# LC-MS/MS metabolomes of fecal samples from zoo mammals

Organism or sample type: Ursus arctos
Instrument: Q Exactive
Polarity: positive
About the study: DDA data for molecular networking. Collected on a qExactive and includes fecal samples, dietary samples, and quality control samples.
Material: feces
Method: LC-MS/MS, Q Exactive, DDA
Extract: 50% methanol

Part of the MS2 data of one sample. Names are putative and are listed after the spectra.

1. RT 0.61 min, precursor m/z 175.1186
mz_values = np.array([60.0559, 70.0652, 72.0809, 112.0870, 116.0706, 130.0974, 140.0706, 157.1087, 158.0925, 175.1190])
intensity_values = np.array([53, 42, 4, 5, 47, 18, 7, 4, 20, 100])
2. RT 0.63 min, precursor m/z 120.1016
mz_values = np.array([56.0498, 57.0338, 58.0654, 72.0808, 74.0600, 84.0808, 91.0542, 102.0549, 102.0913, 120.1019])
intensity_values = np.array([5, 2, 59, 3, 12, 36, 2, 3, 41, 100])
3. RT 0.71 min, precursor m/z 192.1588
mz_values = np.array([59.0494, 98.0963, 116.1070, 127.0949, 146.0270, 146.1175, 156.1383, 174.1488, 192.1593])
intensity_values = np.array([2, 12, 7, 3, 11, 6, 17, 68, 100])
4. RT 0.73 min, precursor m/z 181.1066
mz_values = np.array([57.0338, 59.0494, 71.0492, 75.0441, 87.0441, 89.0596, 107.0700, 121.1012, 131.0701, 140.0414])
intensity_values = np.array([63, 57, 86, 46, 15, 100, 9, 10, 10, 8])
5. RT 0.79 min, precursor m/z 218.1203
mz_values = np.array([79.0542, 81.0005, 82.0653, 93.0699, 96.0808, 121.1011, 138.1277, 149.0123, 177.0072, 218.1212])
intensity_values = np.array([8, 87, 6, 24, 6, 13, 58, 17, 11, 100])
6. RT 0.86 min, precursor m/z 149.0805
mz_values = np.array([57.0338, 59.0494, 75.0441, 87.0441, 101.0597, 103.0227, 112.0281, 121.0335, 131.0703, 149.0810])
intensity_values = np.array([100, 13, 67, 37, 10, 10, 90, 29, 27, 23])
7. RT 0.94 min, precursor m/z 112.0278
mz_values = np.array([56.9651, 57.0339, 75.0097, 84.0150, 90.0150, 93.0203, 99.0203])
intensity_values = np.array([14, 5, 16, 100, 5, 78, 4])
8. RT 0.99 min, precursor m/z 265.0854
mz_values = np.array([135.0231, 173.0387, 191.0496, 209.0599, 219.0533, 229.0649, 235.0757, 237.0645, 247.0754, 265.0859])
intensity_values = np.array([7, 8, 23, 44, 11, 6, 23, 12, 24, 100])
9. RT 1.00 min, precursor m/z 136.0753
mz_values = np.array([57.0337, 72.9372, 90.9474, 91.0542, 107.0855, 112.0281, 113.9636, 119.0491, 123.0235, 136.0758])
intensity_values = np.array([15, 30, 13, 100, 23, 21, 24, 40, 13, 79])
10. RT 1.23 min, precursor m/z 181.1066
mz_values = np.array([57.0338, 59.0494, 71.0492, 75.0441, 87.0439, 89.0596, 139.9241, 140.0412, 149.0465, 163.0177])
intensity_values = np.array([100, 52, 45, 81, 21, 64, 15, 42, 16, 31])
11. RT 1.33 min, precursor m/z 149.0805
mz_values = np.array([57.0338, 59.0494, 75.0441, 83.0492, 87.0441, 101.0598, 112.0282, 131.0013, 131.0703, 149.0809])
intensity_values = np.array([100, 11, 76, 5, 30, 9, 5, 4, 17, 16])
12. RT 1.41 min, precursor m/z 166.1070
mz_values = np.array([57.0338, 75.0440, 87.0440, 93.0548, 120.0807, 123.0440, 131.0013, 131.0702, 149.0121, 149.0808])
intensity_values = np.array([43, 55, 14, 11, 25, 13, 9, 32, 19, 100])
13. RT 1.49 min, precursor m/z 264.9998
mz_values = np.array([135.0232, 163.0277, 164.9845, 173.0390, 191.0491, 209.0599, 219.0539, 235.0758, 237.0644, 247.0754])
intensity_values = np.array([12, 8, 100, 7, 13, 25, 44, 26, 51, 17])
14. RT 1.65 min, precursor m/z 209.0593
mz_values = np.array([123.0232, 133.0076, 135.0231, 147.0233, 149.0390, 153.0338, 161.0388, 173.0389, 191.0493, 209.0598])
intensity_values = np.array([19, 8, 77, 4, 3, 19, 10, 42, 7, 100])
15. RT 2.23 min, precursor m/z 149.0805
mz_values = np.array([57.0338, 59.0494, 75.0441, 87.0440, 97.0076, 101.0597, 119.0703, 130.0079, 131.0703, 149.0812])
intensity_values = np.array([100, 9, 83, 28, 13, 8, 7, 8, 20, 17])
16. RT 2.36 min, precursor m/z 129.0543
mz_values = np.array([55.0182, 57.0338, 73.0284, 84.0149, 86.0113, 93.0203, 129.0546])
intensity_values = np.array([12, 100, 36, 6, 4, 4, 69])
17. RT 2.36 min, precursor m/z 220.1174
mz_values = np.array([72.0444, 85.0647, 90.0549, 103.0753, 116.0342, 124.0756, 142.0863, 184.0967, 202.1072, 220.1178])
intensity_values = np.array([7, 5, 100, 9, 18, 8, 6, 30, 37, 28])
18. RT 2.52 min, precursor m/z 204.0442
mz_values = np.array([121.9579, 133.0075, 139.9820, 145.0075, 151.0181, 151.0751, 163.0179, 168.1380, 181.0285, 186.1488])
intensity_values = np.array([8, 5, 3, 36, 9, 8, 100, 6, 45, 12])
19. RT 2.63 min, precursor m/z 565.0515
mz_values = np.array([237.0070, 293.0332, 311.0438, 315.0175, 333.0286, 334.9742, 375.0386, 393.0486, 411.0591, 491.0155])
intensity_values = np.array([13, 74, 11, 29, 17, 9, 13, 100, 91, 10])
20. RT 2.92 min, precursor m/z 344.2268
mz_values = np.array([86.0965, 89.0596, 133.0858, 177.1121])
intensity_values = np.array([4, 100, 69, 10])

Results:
1 (175.1186): Neutral formula C6H14N4O2 ([M+H]+); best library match Arginine, SMILES N=C(N)NCCCC(N)C(=O)O.
Annotated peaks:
  70.0652 C4H8N+ loss of C2H7N3O2
  72.0809 C4H10N+ loss of C2H5N3O2
  112.0870 C5H10N3+ loss of CH5NO2
  116.0706 C5H10NO2+ (*CCCC(N)C(=O)O)
  130.0974 C5H12N3O+ loss of CH3NO
  157.1087 C6H13N4O+ loss of H2O
  158.0925 C6H12N3O2+ loss of NH3
  175.1190 C6H15N4O2+ precursor
2 (120.1016): Ion C5H14NO2+, likely [M+H]+ of C5H13NO2; structure open.
Annotated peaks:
  56.0498 C3H6N+ loss of C2H8O2
  57.0338 C3H5O+ loss of C2H9NO
  58.0654 C3H8N+ loss of C2H6O2
  72.0808 C4H10N+ loss of CH4O2
  74.0600 C3H8NO+ loss of C2H6O
  84.0808 C5H10N+ loss of 2 H2O
  102.0913 C5H12NO+ loss of H2O
  120.1019 C5H14NO2+ precursor
Ranked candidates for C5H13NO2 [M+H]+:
  3-(ethylamino)propane-1,2-diol, CCNCC(O)CO, p=16%
  none of these, p=84%
3 (192.1588): Triisopropanolamine, C9H21NO3, [M+H]+, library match (level 2). SMILES CC(O)CN(CC(C)O)CC(C)O.
Annotated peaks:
  59.0494 C3H7O+ loss of C6H15NO2
  98.0963 C6H12N+ loss of C3H10O3
  116.1070 C6H14NO+ loss of C3H8O2
  156.1383 C9H18NO+ loss of 2 H2O
  174.1488 C9H20NO2+ loss of H2O
  192.1593 C9H22NO3+ precursor
4 (181.1066): Ion C7H17O5+, likely [M+H]+ of C7H16O5; structure open.
Annotated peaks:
  57.0338 C3H5O+ loss of C4H12O4
  59.0494 C3H7O+ loss of C4H10O4
  71.0492 C4H7O+ loss of C3H10O4
  75.0441 C3H7O2+ loss of C4H10O3
  87.0441 C4H7O2+ loss of C3H10O3
  89.0596 C4H9O2+ loss of C3H8O3
  107.0700 C4H11O3+ loss of C3H6O2
  131.0701 C6H11O3+ loss of CH6O2
Ranked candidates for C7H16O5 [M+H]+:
  3-(2-hydroxy-3-methoxypropoxy)propane-1,2-diol, COCC(O)COCC(O)CO, p=11%
  3-[(2S)-3-hydroxy-2-methoxypropoxy]propane-1,2-diol, COC(CO)COCC(O)CO, p=8%
  COCC(CO)OC(CO)CO (in silico), p=3%
  none of these, p=78%
5 (218.1203): Ion C10H20NO2S+, likely [M+H]+ of C10H19NO2S; structure open. Likely class: Sulfonyls.
Annotated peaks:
  79.0542 C6H7+ loss of C4H13NO2S
  81.0005 CH5O2S+ loss of C9H15N
  82.0653 C5H8N+ loss of C5H12O2S
  93.0699 C7H9+ loss of C3H11NO2S
  96.0808 C6H10N+ loss of C4H10O2S
  121.1011 C9H13+ loss of CH7NO2S
  138.1277 C9H16N+ loss of CH4O2S
  218.1212 C10H20NO2S+ precursor
Ranked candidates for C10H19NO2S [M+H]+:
  9-methylsulfonylnonanenitrile, CS(=O)(=O)CCCCCCCCC#N, p=46%
  none of these, p=54%
6 (149.0805): Ion formula C6H13O4+; adduct and structure open.
Annotated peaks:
  57.0338 C3H5O+ loss of C3H8O3
  59.0494 C3H7O+ loss of C3H6O3
  75.0441 C3H7O2+ loss of C3H6O2
  87.0441 C4H7O2+ loss of C2H6O2
  101.0597 C5H9O2+ loss of CH4O2
  131.0703 C6H11O3+ loss of H2O
  149.0810 C6H13O4+ precursor
7 (112.0278): No confident match or formula.
8 (265.0854): Level 4: C17H13O3+.
Annotated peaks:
  209.0599 C14H9O2+ loss of C3H4O
  229.0649 C17H9O+ loss of 2 H2O
  235.0757 C16H11O2+ loss of CH2O
  247.0754 C17H11O2+ loss of H2O
  265.0859 C17H13O3+ precursor
9 (136.0753): Ion formula C8H10NO+; adduct and structure open.
Annotated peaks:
  57.0337 C3H5O+ loss of C5H5N
  91.0542 C7H7+ loss of CH3NO
  119.0491 C8H7O+ loss of NH3
  136.0758 C8H10NO+ precursor
10 (181.1066): Ion C7H17O5+, likely [M+H]+ of C7H16O5; structure open.
Annotated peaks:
  57.0338 C3H5O+ loss of C4H12O4
  59.0494 C3H7O+ loss of C4H10O4
  71.0492 C4H7O+ loss of C3H10O4
  75.0441 C3H7O2+ loss of C4H10O3
  87.0439 C4H7O2+ loss of C3H10O3
  89.0596 C4H9O2+ loss of C3H8O3
Ranked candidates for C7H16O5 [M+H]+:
  3-(2-hydroxy-3-methoxypropoxy)propane-1,2-diol, COCC(O)COCC(O)CO, p=16%
  3-[(2S)-3-hydroxy-2-methoxypropoxy]propane-1,2-diol, COC(CO)COCC(O)CO, p=12%
  COCC(CO)OC(CO)CO (in silico), p=5%
  2-(2-hydroxy-3-methoxypropoxy)propane-1,3-diol, COCC(O)COC(CO)CO, p=4%
  none of these, p=63%
11 (149.0805): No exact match. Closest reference: Ethylene glycol diglycidyl ether, C(COCC1CO1)OCC1CO1 ([M+H]+ 175.0965), shifted by -26.0157 (-C2H2). So [M+H]+ of C6H12O4. Probably C2H2 fewer; the site is not known. Treat the relationship as a lead only.
Annotated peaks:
  57.0338 C3H5O+ loss of C3H8O3
  59.0494 C3H7O+ loss of C3H6O3
  75.0441 C3H7O2+ loss of C3H6O2
  83.0492 C5H7O+ loss of CH6O3
  87.0441 C4H7O2+ loss of C2H6O2
  101.0598 C5H9O2+ loss of CH4O2
  131.0703 C6H11O3+ loss of H2O
  149.0809 C6H13O4+ precursor
12 (166.1070): Ion formula C6H16NO4+; adduct and structure open.
Annotated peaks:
  57.0338 C3H5O+ loss of C3H11NO3
  75.0440 C3H7O2+ loss of C3H9NO2
  87.0440 C4H7O2+ loss of C2H9NO2
  93.0548 C3H9O3+ loss of C3H7NO
  131.0702 C6H11O3+ loss of H2O + NH3
  149.0808 C6H13O4+ loss of NH3
13 (264.9998): Unknown.
14 (209.0593): Level 4: C14H9O2+.
15 (149.0805): Ion formula C6H13O4+; adduct and structure open.
Annotated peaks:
  57.0338 C3H5O+ loss of C3H8O3
  59.0494 C3H7O+ loss of C3H6O3
  75.0441 C3H7O2+ loss of C3H6O2
  87.0440 C4H7O2+ loss of C2H6O2
  101.0597 C5H9O2+ loss of CH4O2
  119.0703 C5H11O3+ loss of CH2O
  131.0703 C6H11O3+ loss of H2O
  149.0812 C6H13O4+ precursor
16 (129.0543): Ion formula C6H9O3+; adduct and structure open.
Annotated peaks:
  55.0182 C3H3O+ loss of C3H6O2
  57.0338 C3H5O+ loss of C3H4O2
  73.0284 C3H5O2+ loss of C3H4O
  129.0546 C6H9O3+ precursor
17 (220.1174): Neutral formula C9H17NO5 ([M+H]+); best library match pantothenic acid, SMILES CC(C)(CO)C(O)C(=O)NCCC(=O)O.
Annotated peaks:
  72.0444 C3H6NO+ loss of C6H12O4
  85.0647 C5H9O+ loss of C4H9NO4
  90.0549 C3H8NO2+ loss of C6H10O3
  103.0753 C5H11O2+ (*C(O)C(C)(C)CO)
  116.0342 C4H6NO3+ (*C(=O)NCCC(=O)O)
  124.0756 C7H10NO+ loss of C2H8O4
  142.0863 C7H12NO2+ loss of C2H6O3
  184.0967 C9H14NO3+ loss of 2 H2O
  202.1072 C9H16NO4+ loss of H2O
  220.1178 C9H18NO5+ precursor
18 (204.0442): No confident match or formula.
19 (565.0515): Unknown.
20 (344.2268): Best structure, with high confidence: heptaethylene glycol, OCCOCCOCCOCCOCCOCCOCCO (C14H30O8, [M+NH4]+).
Annotated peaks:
  89.0596 C4H9O2+ (*CCOCCO)
  133.0858 C6H13O3+ (*CCOCCOCCO)
  177.1121 C8H17O4+ (*CCOCCOCCOCCO)
Ranked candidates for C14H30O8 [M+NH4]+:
  heptaethylene glycol, OCCOCCOCCOCCOCCOCCOCCO, p=93%
  none of these, p=7%
